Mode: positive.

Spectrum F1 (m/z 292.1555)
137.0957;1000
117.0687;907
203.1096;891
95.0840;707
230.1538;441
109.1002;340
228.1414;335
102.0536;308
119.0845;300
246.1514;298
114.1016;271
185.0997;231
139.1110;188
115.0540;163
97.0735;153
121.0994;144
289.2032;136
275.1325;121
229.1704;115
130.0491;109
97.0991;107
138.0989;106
C13H26NO4S+; most likely C13H25NO4S as [M+H]+. No structure assigned. Retention time: 5.4 min.
Structure candidates for C13H25NO4S [M+H]+, most likely first: 0.15 NC(CCSCCCCCCCCC(=O)O)C(=O)O (in silico); 0.85 none of these
Peaks: 95.0840 = C7H11+; 97.0991 = C7H13+; 102.0536 = C4H8NO2+; 109.1002 = C8H13+; 115.0540 = C9H7+; 117.0687 = C9H9+; 119.0845 = C9H11+; 121.0994 = C9H13+; 130.0491 = C5H8NO3+; 137.0957 = C9H13O+; 139.1110 = C9H15O+; 185.0997 = C10H17OS+; 203.1096 = C10H19O2S+ loss of C3H7NO2; 228.1414 = C12H22NOS+ loss of CH2O2 + H2O; 230.1538 = C12H24NOS+ loss of CH2O3; 246.1514 = C12H24NO2S+ loss of CH2O2; 275.1325 = C13H23O4S+ loss of NH3

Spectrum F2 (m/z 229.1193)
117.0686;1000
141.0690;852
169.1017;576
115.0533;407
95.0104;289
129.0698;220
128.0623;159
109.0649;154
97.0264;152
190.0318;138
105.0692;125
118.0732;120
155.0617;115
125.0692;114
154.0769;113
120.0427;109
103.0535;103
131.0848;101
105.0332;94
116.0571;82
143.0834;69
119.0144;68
Composition C15H17O2+; not identified further. Retention time: 6.8 min.
Structure candidates for C15H16O2 [M+H]+, most likely first: 0.09 O=C1C=CCC(CC=CCc2ccccc2)O1 (in silico); 0.03 1-(furan-2-yl)-5-phenylpentan-1-one, O=C(CCCCc1ccccc1)c1ccco1; 0.88 none of these
Peaks: 95.0104 = C5H3O2+; 97.0264 = C5H5O2+; 103.0535 = C8H7+; 105.0332 = C7H5O+; 105.0692 = C8H9+; 109.0649 = C7H9O+; 115.0533 = C9H7+; 117.0686 = C9H9+; 129.0698 = C10H9+; 131.0848 = C10H11+ loss of C5H6O2; 141.0690 = C11H9+ loss of C4H8O2; 143.0834 = C11H11+ loss of C4H6O2; 169.1017 = C13H13+ loss of C2H4O2

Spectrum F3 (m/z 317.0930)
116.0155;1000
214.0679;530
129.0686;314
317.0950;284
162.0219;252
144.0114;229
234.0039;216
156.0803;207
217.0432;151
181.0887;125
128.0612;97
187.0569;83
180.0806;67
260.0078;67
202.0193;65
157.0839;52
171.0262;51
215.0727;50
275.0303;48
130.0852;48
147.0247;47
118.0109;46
C16H17N2O3S+ fits the precursor and fragments; [M+H]+ of C16H16N2O3S. Structure not assigned. Retention time: 7.5 min.
Peaks: 116.0155 = C4H6NOS+; 129.0686 = C10H9+; 130.0852 = C6H12NO2+; 144.0114 = C5H6NO2S+; 147.0247 = C9H7S+; 156.0803 = C11H10N+; 162.0219 = C5H8NO3S+; 171.0262 = C11H7S+; 180.0806 = C13H10N+; 187.0569 = C12H11S+; 214.0679 = C13H12NS+; 217.0432 = C11H9N2OS+; 317.0950 = C16H17N2O3S+ precursor

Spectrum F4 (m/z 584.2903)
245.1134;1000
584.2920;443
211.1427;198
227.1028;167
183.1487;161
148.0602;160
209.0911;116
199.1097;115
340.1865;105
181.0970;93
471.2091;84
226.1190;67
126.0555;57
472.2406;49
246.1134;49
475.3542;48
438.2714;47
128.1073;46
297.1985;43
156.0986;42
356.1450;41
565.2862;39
C26H42N5O10+; most likely C26H41N5O10 as [M+H]+. No structure assigned. Retention time: 3.7 min.
Structure candidates for C26H41N5O10 [M+H]+, most likely first: 0.10 CCC(C)C(N)C(=O)N1CCCC1C(=O)NC(CCC(=O)O)C(=O)N1CCCC1C(=O)NC(CCC(=O)O)C(=O)O (in silico); 0.04 CC(C)CC(N)C(=O)N1CCCC1C(=O)NC(CCC(=O)O)C(=O)N1CCCC1C(=O)NC(CCC(=O)O)C(=O)O (in silico); 0.86 none of these
Peaks: 126.0555 = C6H8NO2+; 128.1073 = C7H14NO+; 181.0970 = C9H13N2O2+; 183.1487 = C10H19N2O+; 199.1097 = C14H15O+; 209.0911 = C10H13N2O3+; 211.1427 = C11H19N2O2+; 297.1985 = C12H29N2O6+; 356.1450 = C15H22N3O7+; 584.2920 = C26H42N5O10+ precursor

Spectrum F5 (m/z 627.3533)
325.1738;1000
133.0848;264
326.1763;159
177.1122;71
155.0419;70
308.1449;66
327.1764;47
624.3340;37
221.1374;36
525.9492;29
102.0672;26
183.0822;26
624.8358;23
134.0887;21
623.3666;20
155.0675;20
Composition C28H52N4NaO10+; not identified further. Class: Carboxylic acids and derivatives. Retention time: 6.5 min.
Peaks: 133.0848 = C6H13O3+

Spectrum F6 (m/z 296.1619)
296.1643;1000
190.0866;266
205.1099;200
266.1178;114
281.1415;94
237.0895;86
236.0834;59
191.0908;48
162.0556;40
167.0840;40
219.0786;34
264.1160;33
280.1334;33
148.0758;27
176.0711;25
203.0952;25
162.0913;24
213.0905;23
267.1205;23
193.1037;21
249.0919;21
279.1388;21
Best formula C19H21NO2 as [M+H]+; not identified further. Retention time: 8.8 min.
Peaks: 148.0758 = C9H10NO+; 162.0556 = C9H8NO2+; 162.0913 = C10H12NO+; 167.0840 = C13H11+; 176.0711 = C10H10NO2+; 190.0866 = C11H12NO2+; 213.0905 = C14H13O2+ loss of C5H9N; 219.0786 = C16H11O+ loss of C3H11NO; 237.0895 = C16H13O2+ loss of C3H9N; 266.1178 = C17H16NO2+ loss of C2H6; 279.1388 = C19H19O2+ loss of NH3; 280.1334 = C18H18NO2+ loss of CH4; 296.1643 = C19H22NO2+ precursor

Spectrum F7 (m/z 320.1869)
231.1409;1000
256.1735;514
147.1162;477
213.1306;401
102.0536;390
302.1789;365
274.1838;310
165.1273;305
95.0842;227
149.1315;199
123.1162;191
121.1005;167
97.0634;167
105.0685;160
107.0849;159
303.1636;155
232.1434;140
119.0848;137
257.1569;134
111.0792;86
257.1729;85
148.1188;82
C15H30NO4S+; most likely C15H29NO4S as [M+H]+. No structure assigned. Retention time: 6.4 min.
Structure candidates for C15H29NO4S [M+H]+, most likely first: 0.11 NC(CCSCCCCCCCCCCC(=O)O)C(=O)O (in silico); 0.04 NC(CSCCCCCCCCCCCC(=O)O)C(=O)O (in silico); 0.85 none of these
Peaks: 95.0842 = C7H11+; 97.0634 = C6H9O+; 102.0536 = C4H8NO2+; 105.0685 = C8H9+; 107.0849 = C8H11+; 111.0792 = C7H11O+; 119.0848 = C9H11+; 121.1005 = C9H13+; 123.1162 = C9H15+; 147.1162 = C11H15+; 149.1315 = C11H17+; 165.1273 = C11H17O+; 213.1306 = C12H21OS+; 231.1409 = C12H23O2S+ loss of C3H7NO2; 256.1735 = C14H26NOS+ loss of CH2O2 + H2O; 257.1569 = C14H25O2S+ loss of CH5NO2; 257.1729 = C14H25O4+ loss of CH5NS; 274.1838 = C14H28NO2S+ loss of CH2O2; 302.1789 = C15H28NO3S+ loss of H2O; 303.1636 = C15H27O4S+ loss of NH3

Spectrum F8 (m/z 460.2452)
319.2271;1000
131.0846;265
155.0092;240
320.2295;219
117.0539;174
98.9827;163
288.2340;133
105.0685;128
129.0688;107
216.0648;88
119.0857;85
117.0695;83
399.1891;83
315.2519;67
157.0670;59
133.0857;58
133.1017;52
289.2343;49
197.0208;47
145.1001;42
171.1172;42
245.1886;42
lysophosphatidylethanolamine; LPE 17:4; C22H38NO7P; [M+H]+. The chain is known only by its carbons and double bonds. Retention time: 9.0 min.
Peaks: 98.9827 = H4O4P+; 105.0685 = C8H9+; 117.0539 = C5H9O3+; 117.0695 = C9H9+; 119.0857 = C9H11+; 129.0688 = C10H9+; 131.0846 = C10H11+; 133.0857 = C6H13O3+; 133.1017 = C10H13+; 145.1001 = C11H13+; 155.0092 = C3H8O5P+; 171.1172 = C13H15+; 216.0648 = C12H10NO3+; 245.1886 = C17H25O+; 289.2343 = C16H33O4+; 315.2519 = C18H35O4+; 319.2271 = C20H31O3+; 399.1891 = C20H32O6P+ loss of C2H7NO

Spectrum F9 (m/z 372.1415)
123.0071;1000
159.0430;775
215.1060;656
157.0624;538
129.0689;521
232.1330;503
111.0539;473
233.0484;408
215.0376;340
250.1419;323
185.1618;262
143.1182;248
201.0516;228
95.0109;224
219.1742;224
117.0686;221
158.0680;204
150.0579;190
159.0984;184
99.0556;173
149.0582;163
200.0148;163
Composition C20H22NO6+; not identified further. Another ion of the same compound would help confirm this. Retention time: 7.5 min.
Peaks: 95.0109 = C5H3O2+; 117.0686 = C9H9+; 129.0689 = C10H9+; 149.0582 = C9H9O2+; 157.0624 = C11H9O+; 159.0430 = C10H7O2+; 201.0516 = C12H9O3+; 215.1060 = C14H15O2+; 232.1330 = C14H18NO2+

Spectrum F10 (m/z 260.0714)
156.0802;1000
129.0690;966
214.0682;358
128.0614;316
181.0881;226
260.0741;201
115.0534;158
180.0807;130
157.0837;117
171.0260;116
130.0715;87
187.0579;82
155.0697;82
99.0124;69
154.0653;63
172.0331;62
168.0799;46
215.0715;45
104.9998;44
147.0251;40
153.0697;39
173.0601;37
C14H14NO2S+; most likely C14H13NO2S as [M+H]+. No structure assigned. Retention time: 6.4 min.
Peaks: 104.9998 = C3H5O2S+; 115.0534 = C9H7+; 129.0690 = C10H9+; 147.0251 = C9H7S+; 154.0653 = C11H8N+; 156.0802 = C11H10N+; 168.0799 = C12H10N+ loss of C2H4O2S; 171.0260 = C11H7S+ loss of C3H7NO2; 180.0807 = C13H10N+ loss of CH4O2S; 187.0579 = C12H11S+ loss of C2H3NO2; 214.0682 = C13H12NS+ loss of CH2O2; 260.0741 = C14H14NO2S+ precursor

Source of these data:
Species: Photorhabdus or Xenorhabdus
Acquired on: impact
Preparation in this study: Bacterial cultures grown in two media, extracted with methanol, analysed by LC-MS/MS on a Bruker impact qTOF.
Material: bacterial culture extract
Method: Bruker impact qTOF LC-MS/MS
Extract: methanol
Data set: PhotoXeno Thai screen
Keywords: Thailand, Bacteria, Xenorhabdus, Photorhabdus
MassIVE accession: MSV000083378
